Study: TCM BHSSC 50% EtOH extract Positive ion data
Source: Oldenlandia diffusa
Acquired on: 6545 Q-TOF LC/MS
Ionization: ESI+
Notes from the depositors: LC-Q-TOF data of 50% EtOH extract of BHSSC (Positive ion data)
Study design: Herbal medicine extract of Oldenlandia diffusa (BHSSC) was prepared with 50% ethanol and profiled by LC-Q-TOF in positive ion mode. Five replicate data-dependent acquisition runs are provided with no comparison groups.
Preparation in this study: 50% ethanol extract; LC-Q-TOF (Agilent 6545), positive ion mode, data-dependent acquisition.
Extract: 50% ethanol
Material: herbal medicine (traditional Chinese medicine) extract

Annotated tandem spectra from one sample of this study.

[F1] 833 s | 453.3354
**above 50% of base peak** 107.085 [C8H11+] / 109.100 [C8H13+]
**15-50%** 157.101 [C12H13+] / 119.084 [C9H11+] / 163.111 [C11H15O+] / 187.148 [C14H19+] / 147.117 [C11H15+] / 121.101 / 133.104 / 215.142 [C15H19O+] / 173.131 / 127.075 [C7H11O2+] / 145.101 [C11H13+] / 131.086 / 213.163 [C16H21+]
**4-15%** 129.072 / 159.117 [C12H15+] / 261.180 / 177.126 [C12H17O+] / 189.163 [C14H21+] / 281.181 / 123.117 [C9H15+] / 135.116 [C10H15+] / 215.177 / 123.044 [C7H7O2+] / 199.144 / 212.152 / 124.082 / 217.017 / 154.120 / 192.065 / 185.129 / 111.080 [C7H11O+] / 241.197 / 210.187 / 163.146
Assignment: Composition C30H45O3+; not identified further.

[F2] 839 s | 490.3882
**above 50% of base peak** 107.085 [C8H11+] / 121.100 / 119.084 [C9H11+] / 135.116 [C10H15+] / 109.102
**15-50%** 101.059 [C5H9O2+] / 125.094 / 147.116 [C11H15+] / 159.117 [C12H15+] / 133.100 / 135.079 / 123.116 [C9H15+] / 105.069 [C8H9+] / 161.132 [C12H17+] / 149.134 / 145.099 / 149.089 / 169.099 / 189.163 [C14H21+] / 125.059 [C7H9O2+] / 167.106 [C10H15O2+]
**4-15%** 175.111 [C12H15O+] / 173.132 [C13H17+] / 201.163 [C15H21+] / 274.222 / 153.126 [C10H17O+] / 384.323 [C26H42NO+ (loss of C4H10O3)] / 109.062 / 185.130 / 157.066 / 177.126 [C12H17O+] / 207.135 / 315.121 / 152.069 / 191.108 / 163.110 [C11H15O+]
Assignment: Composition C30H52NO4+; not identified further.

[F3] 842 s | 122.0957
**above 50% of base peak** 106.065 [C7H8N+ (loss of CH4)]
**4-15%** 107.071 / 122.098
**below 4%** 103.053 / 106.089
Assignment: Ion C8H12N+, likely [M+H]+ of C8H11N; structure open.
Ranked candidates for C8H11N [M+H]+: N,N-Dimethylaniline, CN(C)c1ccccc1 0.32 | not listed 0.68

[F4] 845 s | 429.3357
**above 50% of base peak** 133.101 / 119.084 [C9H11+] / 105.070 [C8H9+] / 135.116 [C10H15+] / 121.102 / 107.085 [C8H11+]
**15-50%** 135.079 [C9H11O+] / 171.115 [C13H15+] / 111.079 [C7H11O+] / 109.099 / 147.117 [C11H15+] / 143.073 / 123.117 [C9H15+] / 157.103 / 225.160 / 193.100 [C15H13+] / 145.104 / 161.134 / 165.090 [C10H13O2+] / 137.095 [C9H13O+]
**4-15%** 211.145 / 136.084 / 147.080 [C10H11O+] / 229.197 / 320.266 / 259.205 [C18H27O+ (loss of C10H18O2)] / 156.092 [C12H12+•] / 251.175 / 205.159 / 151.148 [C11H19+] / 150.100 / 155.083 / 228.151 / 327.102 / 164.114 / 109.065 [C7H9O+]
Assignment: Composition C28H45O3+; not identified further.

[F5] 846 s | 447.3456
**above 50% of base peak** 119.084 [C9H11+] / 123.116 [C9H15+] / 135.115 / 107.085 [C8H11+] / 147.116 [C11H15+] / 109.063 / 105.069 [C8H9+] / 133.101
**15-50%** 149.129 / 109.101 [C8H13+] / 145.102 / 161.133 / 161.094 [C11H13O+] / 169.099 [C13H13+] / 165.125 / 261.218 / 187.144 / 163.150 / 171.114 / 131.082 / 160.113 / 159.117 / 197.128 / 151.113 / 141.092
**4-15%** 198.139 [C15H18+•] / 183.116 [C14H15+] / 139.054 [C11H7+] / 121.099 / 107.048 [C7H7O+] / 173.096 / 315.140 / 120.059 / 135.078 / 351.267 [C25H35O+ (loss of C3H12O3)] / 136.120
Assignment: Composition C28H47O4+; not identified further.

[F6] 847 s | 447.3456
**above 50% of base peak** 105.070 [C8H9+] / 121.100
**15-50%** 171.115 / 131.086 / 107.085 [C8H11+] / 109.101 [C8H13+] / 123.116 [C9H15+] / 145.100 [C11H13+] / 161.094 [C11H13O+] / 169.099 / 101.058 [C5H9O2+] / 111.078 / 119.084 / 175.149 / 171.080 [C12H11O+] / 227.176 / 135.118 / 121.065 / 134.060 / 197.128 / 133.100 / 197.017 / 149.131 [C11H17+] / 165.090 [C10H13O2+]
**4-15%** 153.126 [C10H17O+] / 173.131 [C13H17+] / 115.086 / 109.065 [C7H9O+] / 159.117 / 209.130 / 211.150 / 125.077 / 388.046 / 129.067 / 151.109 / 153.060
Assignment: Composition C28H47O4+; not identified further.

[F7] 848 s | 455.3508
**above 50% of base peak** 121.100 / 119.086 / 149.131 [C11H17+] / 135.028 / 109.102 [C8H13+] / 133.101 / 131.085 [C10H11+]
**15-50%** 107.085 [C8H11+] / 157.102 / 137.058 [C8H9O2+] / 135.119 / 201.163 [C15H21+] / 125.096 [C8H13O+] / 105.069 [C8H9+] / 187.073 / 195.115 [C15H15+] / 145.102 / 123.116 [C9H15+] / 161.134 / 129.070 / 201.089 [C13H13O2+] / 173.096 [C12H13O+] / 106.075 / 123.081 / 225.164 / 256.210 / 199.152 / 304.039 / 217.154 / 211.146
**4-15%** 171.114 / 210.141 / 149.148 / 135.082 / 127.111 [C8H15O+] / 159.117
Assignment: Composition C30H47O3+; not identified further.

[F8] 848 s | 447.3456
**above 50% of base peak** 135.115 [C10H15+] / 107.085 [C8H11+] / 109.101 [C8H13+] / 143.085 [C11H11+]
**15-50%** 123.116 [C9H15+] / 133.100 / 105.070 [C8H9+] / 188.148 / 113.058 / 157.101 [C12H13+] / 255.172 / 163.146 / 151.144 / 112.082 / 259.205 [C18H27O+ (loss of C10H20O3)] / 209.135 / 121.099 / 217.191 / 173.129 / 180.065 / 227.103 / 140.060 / 147.121 / 145.099 [C11H13+] / 201.163 [C15H21+] / 143.106 [C8H15O2+] / 177.090 [C11H13O2+] / 223.171 / 161.098
**4-15%** 117.067 / 373.308 [C25H41O2+ (loss of C3H6O2)] / 174.135 / 183.116 [C14H15+] / 185.132 [C14H17+] / 149.097 / 119.084
Assignment: Composition C28H47O4+; not identified further. Class: Steroids and steroid derivatives.
Ranked candidates for C28H46O4 [M+H]+: C=C1C(=CC=C2CCCC3(C)C2CCC3C(C)OCCCCC(C)(C)O)CC(O)CC1O 0.10 | C=C1C(=CC=C2CCCC3(C)C2CCC3C(C)OCCC(O)(CC)CC)CC(O)CC1O 0.07 | C=C1C(=CC=C2CCCC3(C)C2CCC3C(C)COCCCC(C)(C)O)CC(O)CC1O 0.04 | not listed 0.79

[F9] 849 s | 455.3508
**above 50% of base peak** 107.085 [C8H11+] / 135.118
**15-50%** 155.084 [C12H11+] / 157.100 [C12H13+] / 123.117 [C9H15+] / 105.070 [C8H9+] / 168.102 / 229.195 [C17H25+] / 170.108 [C13H14+•] / 121.100 / 201.163 [C15H21+] / 133.100 / 156.092 [C12H12+•] / 145.099 / 188.118 [C13H16O+•] / 219.174 [C15H23O+] / 288.074 / 119.084
**4-15%** 159.117 / 143.085 [C11H11+] / 185.093 / 147.116 [C11H15+] / 241.107 / 115.000 / 185.133 / 237.158 / 109.025 / 135.026 / 150.028 / 111.115 / 117.070 / 181.096 / 123.078 / 211.115 / 227.143 / 131.085 [C10H11+]
Assignment: Composition C30H47O3+; not identified further.

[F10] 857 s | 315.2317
**above 50% of base peak** 105.070 [C8H9+] / 119.085 [C9H11+ (loss of C12H20O2)] / 117.069 [C9H9+ (loss of C12H22O2)] / 107.085 [C8H11+]
**15-50%** 129.068 / 115.052 / 143.082 / 173.094 [C12H13O+ (loss of C9H18O)] / 131.084 [C10H11+ (loss of C11H20O2)] / 189.125 / 145.066 / 159.101 / 165.873 / 185.096 [C13H13O+ (loss of C8H18O)] / 141.066 / 123.044 [C7H7O2+ (loss of C14H24)] / 109.101 [C8H13+]
**4-15%** 161.059 [C10H9O2+ (loss of C11H22)] / 109.025 / 175.071 / 135.121 / 142.077 [C11H10+•] / 285.183 [C19H25O2+ (loss of C2H6)] / 120.086 / 121.064 [C8H9O+ (loss of C13H22O)] / 171.101 / 167.085 [C13H11+ (loss of C8H20O2)] / 210.030 / 163.081 / 127.052
**below 4%** 201.094
Assignment: Composition C21H31O2+; not identified further.

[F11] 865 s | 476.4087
**above 50% of base peak** 133.101 / 107.085 [C8H11+] / 119.085 [C9H11+] / 121.100 / 203.179 / 177.163 [C13H21+]
**15-50%** 147.116 [C11H15+] / 109.101 [C8H13+] / 135.116 [C10H15+] / 189.164 [C14H21+] / 161.130 / 175.149 / 125.096 [C8H13O+] / 163.149 / 201.163 [C15H21+] / 191.176 / 149.131 [C11H17+] / 187.149 / 110.103
**4-15%** 211.147 [C16H19+] / 105.069 [C8H9+] / 145.101 [C11H13+] / 171.116 [C13H15+] / 123.117 [C9H15+] / 149.096 / 127.112 [C8H15O+] / 213.163 [C16H21+] / 120.087 / 137.135 / 133.029 [C8H5O2+] / 165.090 [C10H13O2+] / 112.082 / 241.190 / 109.065 [C7H9O+] / 163.110 [C11H15O+] / 123.078
Assignment: Ion C30H54NO3+, likely [M+NH4]+ of C30H50O3; structure open.

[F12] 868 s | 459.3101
**above 50% of base peak** 107.085 [C8H11+] / 149.131 [C11H17+] / 109.101 [C8H13+]
**15-50%** 105.069 [C8H9+] / 121.100 / 133.101 / 131.083 / 119.086 [C9H11+] / 145.101 [C11H13+] / 147.117 [C11H15+] / 173.096 [C12H13O+] / 135.115 [C10H15+] / 123.116 [C9H15+] / 163.110 / 199.148 [C15H19+] / 111.042
**4-15%** 143.085 [C11H11+] / 163.076 / 145.064 [C10H9O+] / 185.134 / 191.106 [C12H15O2+] / 173.133 / 177.090 [C11H13O2+] / 109.063 [C7H9O+] / 125.093 / 245.156 / 149.094 [C10H13O+] / 255.173 [C18H23O+] / 163.146 / 127.039 / 197.118 / 113.095 [C7H13O+] / 125.130 / 121.061 / 153.092 / 137.135
Assignment: Composition C28H43O5+; not identified further.
